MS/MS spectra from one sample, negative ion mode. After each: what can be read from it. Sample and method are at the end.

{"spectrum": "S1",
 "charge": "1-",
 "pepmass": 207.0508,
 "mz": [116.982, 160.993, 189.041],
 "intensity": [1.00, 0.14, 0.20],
 "ion": ["C3HO5- (loss of C4H10O2)", "", "C7H9O6- (loss of H2O)"]}
Assignment: Composition C7H11O7-; not identified further. Estimated probability 0.92. Observed at 12.3 min. Collision energy 35.
Possible structures for C7H12O7 [M-H]- (probability): 1,2,3,4,5-pentahydroxycyclohexane-1-carboxylic acid, O=C(O)C1(O)CC(O)C(O)C(O)C1O, p=18%; none of these, p=82%

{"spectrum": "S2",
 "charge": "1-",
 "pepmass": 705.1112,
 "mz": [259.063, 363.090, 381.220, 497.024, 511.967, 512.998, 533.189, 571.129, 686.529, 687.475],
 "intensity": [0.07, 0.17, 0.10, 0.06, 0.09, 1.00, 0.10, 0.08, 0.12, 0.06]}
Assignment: Level 4: C28H32BrF2N2O12-. Observed at 15.7 min. Collision energy 35.

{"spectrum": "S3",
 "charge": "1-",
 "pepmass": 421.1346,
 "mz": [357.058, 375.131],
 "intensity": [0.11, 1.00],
 "ion": ["", "C16H23O10- (loss of CH2O2)"]}
Assignment: Composition C17H25O12-; not identified further. Estimated probability 0.99. Observed at 26.1 min. Collision energy 35.

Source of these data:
Listed for the study as a whole: Petroselinum crispum, blank sample
Instrument: LTQ-FT (Thermo Fisher Scientific)
Run details: cultivar: Paramount; tissue: shoot; treatment: cultivation shelf grown, 34S labeled; organism: Petroselinum crispum
Data set: LC-MS analysis of parsley
Accession: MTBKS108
